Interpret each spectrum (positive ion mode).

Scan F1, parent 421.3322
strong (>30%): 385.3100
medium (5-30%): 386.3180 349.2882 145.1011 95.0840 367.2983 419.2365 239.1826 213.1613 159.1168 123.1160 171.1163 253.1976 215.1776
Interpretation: Composition C26H45O4+; not identified further. Eluted at 228 s.
Peak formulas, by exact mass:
- m/z 123.1160 C9H15+
- m/z 145.1011 C11H13+
- m/z 159.1168 C12H15+
- m/z 171.1163 C13H15+
- m/z 349.2882 C26H37+ loss of H8O4
- m/z 367.2983 C26H39O+ loss of 3 H2O
- m/z 385.3100 C26H41O2+ loss of 2 H2O
- m/z 386.3180 C26H42O2+•

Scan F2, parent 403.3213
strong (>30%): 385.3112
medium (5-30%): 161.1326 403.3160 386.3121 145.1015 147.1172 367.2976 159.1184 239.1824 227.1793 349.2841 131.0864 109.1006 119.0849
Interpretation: Composition C26H43O3+; not identified further. Eluted at 228 s.
Peak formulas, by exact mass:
- m/z 109.1006 C8H13+
- m/z 119.0849 C9H11+
- m/z 131.0864 C10H11+
- m/z 145.1015 C11H13+
- m/z 147.1172 C11H15+
- m/z 161.1326 C12H17+
- m/z 227.1793 C17H23+ loss of C9H20O3
- m/z 385.3112 C26H41O2+ loss of H2O
- m/z 403.3160 precursor

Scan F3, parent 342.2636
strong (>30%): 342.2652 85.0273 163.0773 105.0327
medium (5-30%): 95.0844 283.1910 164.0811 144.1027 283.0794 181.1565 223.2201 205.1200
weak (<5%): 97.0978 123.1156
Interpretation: Fragments are those of a acylcarnitine. Mass fits CAR 12:1, C19H35NO4, as [M+H]+. The chain is known only by its carbons and double bonds. Eluted at 239 s.
Peak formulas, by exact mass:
- m/z 105.0327 C7H5O+
- m/z 144.1027 C7H14NO2+ loss of C12H22O2
- m/z 283.1910 C16H27O4+ loss of C3H9N
- m/z 342.2652 precursor

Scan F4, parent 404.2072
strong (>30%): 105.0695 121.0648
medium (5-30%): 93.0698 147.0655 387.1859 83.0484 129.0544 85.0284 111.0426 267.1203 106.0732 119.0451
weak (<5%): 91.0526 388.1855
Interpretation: Likely formula C22H26O6 ([M+NH4]+, ion C22H30NO6+). Eluted at 241 s.
Structure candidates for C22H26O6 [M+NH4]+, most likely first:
- Cc1ccc(C2OC3COC(c4ccc(C)cc4)OC3C(C(O)CO)O2)cc1 (0.47)
- Cc1ccc(C2OCC(C(O)C(O)C3COC(c4ccc(C)cc4)O3)O2)cc1 (0.09)
- Cc1ccccc1C1OC2COC(c3ccccc3C)OC2C(C(O)CO)O1 (0.04)
- Cc1ccc(C2OCC(C3OC(c4ccc(C)cc4)OC3C(O)CO)O2)cc1 (0.03)
- other (0.37)
Peak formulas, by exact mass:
- m/z 83.0484 C5H7O+
- m/z 85.0284 C4H5O2+
- m/z 93.0698 C7H9+
- m/z 105.0695 C8H9+
- m/z 121.0648 C8H9O+
- m/z 129.0544 C6H9O3+
- m/z 147.0655 C6H11O4+

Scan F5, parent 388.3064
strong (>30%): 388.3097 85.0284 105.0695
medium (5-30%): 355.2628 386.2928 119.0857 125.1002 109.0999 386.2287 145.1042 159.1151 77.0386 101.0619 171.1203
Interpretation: Level 3: CAR 14:0;O | C21H41NO5 | [M+H]+. Eluted at 246 s.
Peak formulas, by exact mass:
- m/z 77.0386 C6H5+
- m/z 85.0284 C4H5O2+
- m/z 105.0695 C8H9+
- m/z 119.0857 C9H11+
- m/z 388.3097 precursor

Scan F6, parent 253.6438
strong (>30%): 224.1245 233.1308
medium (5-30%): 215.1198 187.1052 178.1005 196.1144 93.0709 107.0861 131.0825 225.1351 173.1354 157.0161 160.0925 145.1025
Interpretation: Unassigned. Eluted at 254 s.

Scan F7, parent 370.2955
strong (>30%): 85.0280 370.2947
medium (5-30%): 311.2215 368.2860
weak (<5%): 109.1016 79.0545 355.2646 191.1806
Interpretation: Composition C21H40NO4+; not identified further. Eluted at 260 s.
Peak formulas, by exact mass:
- m/z 85.0280 C4H5O2+
- m/z 109.1016 C8H13+
- m/z 311.2215 C18H31O4+ loss of C3H9N
- m/z 370.2947 precursor

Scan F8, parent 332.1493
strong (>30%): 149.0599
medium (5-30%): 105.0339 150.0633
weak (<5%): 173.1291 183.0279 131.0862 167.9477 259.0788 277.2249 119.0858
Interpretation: Best structure, with high confidence: Diethylene glycol dibenzoate, O=C(OCCOCCOC(=O)c1ccccc1)c1ccccc1 (C18H18O5, [M+NH4]+). Class: Benzene and substituted derivatives. Eluted at 263 s.
Structure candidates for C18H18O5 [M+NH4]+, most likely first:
- Diethylene glycol dibenzoate, O=C(OCCOCCOC(=O)c1ccccc1)c1ccccc1 (0.91)
- other (0.09)
Peak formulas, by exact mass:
- m/z 105.0339 C7H5O+ benzoyl
- m/z 149.0599 C9H9O2+ loss of C9H13NO3

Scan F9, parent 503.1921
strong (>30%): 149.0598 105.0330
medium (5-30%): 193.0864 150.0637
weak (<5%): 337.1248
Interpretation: Likely formula C26H30O10 ([M+H]+, ion C26H31O10+). Eluted at 290 s.
Structure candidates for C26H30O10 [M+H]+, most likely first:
- O=C(CCC(=O)OCCOCCOC(=O)c1ccccc1)OCCOCCOC(=O)c1ccccc1 (in silico) (0.22)
- other (0.78)
Peak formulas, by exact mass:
- m/z 105.0330 C7H5O+
- m/z 149.0598 C9H9O2+
- m/z 193.0864 C11H13O3+

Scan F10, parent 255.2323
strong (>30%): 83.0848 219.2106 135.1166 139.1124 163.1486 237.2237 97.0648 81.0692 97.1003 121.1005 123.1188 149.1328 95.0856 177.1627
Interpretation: Composition C16H31O2+; not identified further. Eluted at 304 s.
Peak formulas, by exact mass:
- m/z 81.0692 C6H9+ loss of C10H22O2
- m/z 83.0848 C6H11+ loss of C10H20O2
- m/z 95.0856 C7H11+ loss of C9H20O2
- m/z 97.0648 C6H9O+ loss of C10H22O
- m/z 97.1003 C7H13+ loss of C9H18O2
- m/z 121.1005 C9H13+ loss of C7H18O2
- m/z 135.1166 C10H15+ loss of C6H16O2
- m/z 139.1124 C9H15O+ loss of C7H16O
- m/z 219.2106 C16H27+ loss of 2 H2O

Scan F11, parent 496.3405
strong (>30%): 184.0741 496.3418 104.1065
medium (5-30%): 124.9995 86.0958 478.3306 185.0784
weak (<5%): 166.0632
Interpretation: lysophosphatidylcholine; LPC 16:0; C24H50NO7P; [M+H]+. Branching and the place of the chain on the backbone are not determined. Eluted at 307 s.
Peak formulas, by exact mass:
- m/z 86.0958 C5H12N+
- m/z 104.1065 C5H14NO+
- m/z 124.9995 C2H6O4P+
- m/z 184.0741 C5H15NO4P+
- m/z 496.3418 precursor

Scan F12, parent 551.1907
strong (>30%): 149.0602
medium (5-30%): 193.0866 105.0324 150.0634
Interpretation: Composition C30H31O10+; not identified further. Eluted at 319 s.
Peak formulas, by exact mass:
- m/z 149.0602 C9H9O2+
- m/z 193.0866 C11H13O3+

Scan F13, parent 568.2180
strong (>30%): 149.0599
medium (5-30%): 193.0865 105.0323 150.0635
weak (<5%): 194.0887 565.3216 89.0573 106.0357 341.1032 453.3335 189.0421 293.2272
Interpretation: Likely formula C30H30O10 ([M+NH4]+, ion C30H34NO10+). Eluted at 321 s.
Structure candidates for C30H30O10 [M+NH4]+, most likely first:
- O=C(OCCOCCOC(=O)c1ccccc1C(=O)OCCOCCOC(=O)c1ccccc1)c1ccccc1 (in silico) (0.19)
- other (0.81)
Peak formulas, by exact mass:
- m/z 149.0599 C9H9O2+
- m/z 193.0865 C11H13O3+

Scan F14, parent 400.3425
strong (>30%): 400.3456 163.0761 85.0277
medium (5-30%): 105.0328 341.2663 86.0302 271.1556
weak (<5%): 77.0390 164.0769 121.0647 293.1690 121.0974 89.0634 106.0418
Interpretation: Level 3: CAR 16:0 | C23H45NO4 | [M+H]+. Eluted at 322 s.
Peak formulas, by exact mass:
- m/z 77.0390 C6H5+
- m/z 85.0277 C4H5O2+
- m/z 105.0328 C7H5O+
- m/z 121.0647 C8H9O+
- m/z 163.0761 C10H11O2+
- m/z 400.3456 precursor

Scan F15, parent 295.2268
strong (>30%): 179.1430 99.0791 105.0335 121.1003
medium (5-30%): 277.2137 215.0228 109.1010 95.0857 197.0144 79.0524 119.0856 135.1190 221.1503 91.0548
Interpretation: Composition C18H31O3+; not identified further. Eluted at 322 s.
Peak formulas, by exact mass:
- m/z 91.0548 C7H7+
- m/z 95.0857 C7H11+
- m/z 105.0335 C7H5O+ loss of C11H26O2
- m/z 109.1010 C8H13+ loss of C10H18O3
- m/z 119.0856 C9H11+ loss of C9H20O3
- m/z 121.1003 C9H13+ loss of C9H18O3
- m/z 179.1430 C12H19O+ loss of C6H12O2

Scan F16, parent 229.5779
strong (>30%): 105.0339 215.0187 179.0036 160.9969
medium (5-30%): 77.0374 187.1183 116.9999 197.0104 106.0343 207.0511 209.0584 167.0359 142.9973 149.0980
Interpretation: No confident match or formula. Eluted at 330 s.

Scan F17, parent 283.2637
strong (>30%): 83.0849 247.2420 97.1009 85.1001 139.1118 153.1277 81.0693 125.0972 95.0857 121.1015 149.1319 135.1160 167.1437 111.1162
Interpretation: Composition C18H35O2+; not identified further. Eluted at 348 s.
Peak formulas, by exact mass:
- m/z 81.0693 C6H9+
- m/z 83.0849 C6H11+
- m/z 95.0857 C7H11+ loss of C11H24O2
- m/z 97.1009 C7H13+ loss of C11H22O2
- m/z 111.1162 C8H15+ loss of C10H20O2
- m/z 121.1015 C9H13+ loss of C9H22O2
- m/z 135.1160 C10H15+ loss of C8H20O2
- m/z 139.1118 C9H15O+ loss of C9H20O
- m/z 149.1319 C11H17+ loss of C7H18O2
- m/z 153.1277 C10H17O+ loss of C8H18O
- m/z 167.1437 C11H19O+ loss of C7H16O
- m/z 247.2420 C18H31+ loss of 2 H2O

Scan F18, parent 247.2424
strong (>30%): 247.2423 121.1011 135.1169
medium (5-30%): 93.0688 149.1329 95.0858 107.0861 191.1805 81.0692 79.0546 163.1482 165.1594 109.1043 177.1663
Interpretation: Composition C18H31+; not identified further. Eluted at 352 s.
Peak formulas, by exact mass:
- m/z 79.0546 C6H7+ loss of C12H24
- m/z 81.0692 C6H9+ loss of C12H22
- m/z 93.0688 C7H9+ loss of C11H22
- m/z 95.0858 C7H11+ loss of C11H20
- m/z 107.0861 C8H11+ loss of C10H20
- m/z 121.1011 C9H13+ loss of C9H18
- m/z 135.1169 C10H15+ loss of C8H16
- m/z 149.1329 C11H17+ loss of C7H14
- m/z 163.1482 C12H19+ loss of C6H12
- m/z 247.2423 precursor

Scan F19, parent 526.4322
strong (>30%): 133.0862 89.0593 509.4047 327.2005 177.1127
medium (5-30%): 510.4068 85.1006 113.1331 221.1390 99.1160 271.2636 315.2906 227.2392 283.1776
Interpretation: Likely formula C27H56O8 ([M+NH4]+, ion C27H60NO8+). Class: Organooxygen compounds. Eluted at 363 s.
Structure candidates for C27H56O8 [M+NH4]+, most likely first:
- CCCCCCCCCCCCCOCCOCCOCCOCCOCCOCCOCCO (0.23)
- CC(C)CCCCCCCCCCOCCOCCOCCOCCOCCOCCOCCO (0.15)
- other (0.62)
Peak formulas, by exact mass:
- m/z 85.1006 C6H13+
- m/z 99.1160 C7H15+
- m/z 113.1331 C8H17+
- m/z 271.2636 C17H35O2+
- m/z 327.2005 C14H31O8+ loss of C13H29N
- m/z 509.4047 C27H57O8+ loss of NH3

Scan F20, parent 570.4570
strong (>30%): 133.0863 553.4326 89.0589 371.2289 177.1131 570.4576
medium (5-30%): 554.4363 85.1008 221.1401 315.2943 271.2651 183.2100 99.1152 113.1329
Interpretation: Composition C29H64NO9+; not identified further. Class: Organooxygen compounds. Eluted at 363 s.
Peak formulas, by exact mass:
- m/z 85.1008 C6H13+
- m/z 89.0589 C4H9O2+
- m/z 113.1329 C8H17+
- m/z 133.0863 C6H13O3+
- m/z 183.2100 C13H27+
- m/z 221.1401 C13H19NO2+•
- m/z 570.4576 precursor

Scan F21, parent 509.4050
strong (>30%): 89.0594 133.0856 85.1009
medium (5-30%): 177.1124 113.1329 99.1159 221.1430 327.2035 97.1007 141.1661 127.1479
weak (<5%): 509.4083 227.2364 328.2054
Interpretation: Likely formula C27H56O8 ([M+H]+, ion C27H57O8+). Class: Organooxygen compounds. Eluted at 363 s.
Structure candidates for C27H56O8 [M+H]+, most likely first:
- CCCCCCCCCCCCCOCCOCCOCCOCCOCCOCCOCCO (0.13)
- CC(C)CCCCCCCCCCOCCOCCOCCOCCOCCOCCOCCO (0.09)
- other (0.78)
Peak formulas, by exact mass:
- m/z 85.1009 C6H13+
- m/z 97.1007 C7H13+
- m/z 99.1159 C7H15+
- m/z 113.1329 C8H17+
- m/z 127.1479 C9H19+
- m/z 227.2364 C15H31O+
- m/z 509.4083 precursor

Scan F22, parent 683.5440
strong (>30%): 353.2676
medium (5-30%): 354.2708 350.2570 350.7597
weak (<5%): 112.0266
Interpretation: Composition C38H76NaO8+; not identified further. Eluted at 394 s.
Peak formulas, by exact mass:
- m/z 353.2676 C21H37O4+

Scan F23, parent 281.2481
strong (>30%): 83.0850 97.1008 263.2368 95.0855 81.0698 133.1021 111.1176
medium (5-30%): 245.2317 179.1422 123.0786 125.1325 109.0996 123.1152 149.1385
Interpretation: Composition C18H33O2+; not identified further. Eluted at 408 s.
Peak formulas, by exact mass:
- m/z 81.0698 C6H9+
- m/z 83.0850 C6H11+ loss of C12H22O2
- m/z 95.0855 C7H11+ loss of C11H22O2
- m/z 97.1008 C7H13+ loss of C11H20O2
- m/z 111.1176 C8H15+ loss of C10H18O2
- m/z 125.1325 C9H17+ loss of C9H16O2
- m/z 133.1021 C10H13+ loss of C8H20O2
- m/z 179.1422 C12H19O+ loss of C6H14O
- m/z 263.2368 C18H31O+ loss of H2O

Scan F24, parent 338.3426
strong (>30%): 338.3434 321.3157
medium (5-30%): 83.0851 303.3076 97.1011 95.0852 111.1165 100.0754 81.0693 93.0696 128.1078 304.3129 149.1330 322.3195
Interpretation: Likely formula C22H43NO ([M+H]+, ion C22H44NO+). Eluted at 486 s.
Peak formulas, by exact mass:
- m/z 81.0693 C6H9+
- m/z 83.0851 C6H11+
- m/z 93.0696 C7H9+
- m/z 95.0852 C7H11+
- m/z 97.1011 C7H13+
- m/z 100.0754 C5H10NO+
- m/z 111.1165 C8H15+
- m/z 128.1078 C7H14NO+
- m/z 149.1330 C11H17+ loss of C11H27NO
- m/z 321.3157 C22H41O+ loss of NH3
- m/z 338.3434 precursor

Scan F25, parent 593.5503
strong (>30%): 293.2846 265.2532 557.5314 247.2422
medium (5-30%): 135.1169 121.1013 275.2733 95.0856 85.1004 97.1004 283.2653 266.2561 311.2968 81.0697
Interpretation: Composition C38H73O4+; not identified further. Class: Fatty Acyls. Eluted at 589 s.
Peak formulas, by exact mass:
- m/z 81.0697 C6H9+
- m/z 85.1004 C6H13+
- m/z 95.0856 C7H11+
- m/z 97.1004 C7H13+
- m/z 121.1013 C9H13+
- m/z 135.1169 C10H15+
- m/z 247.2422 C18H31+
- m/z 265.2532 C18H33O+
- m/z 275.2733 C20H35+
- m/z 293.2846 C20H37O+

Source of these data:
Sample origin: Homo sapiens
Instrument: maXis
Preparation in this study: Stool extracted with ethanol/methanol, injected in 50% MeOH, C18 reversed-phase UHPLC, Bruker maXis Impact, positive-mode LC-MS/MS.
Sample metadata: extract: ethanol extraction; clinical group: rotavirus vaccine non-responder; recent antibiotic use: <6 months; material: stool
Data set: CMI - UVA Fecal Metabolomics 10.11.2018
Keywords: CMI, GNPS, Fecal, Metabolomics
Accession: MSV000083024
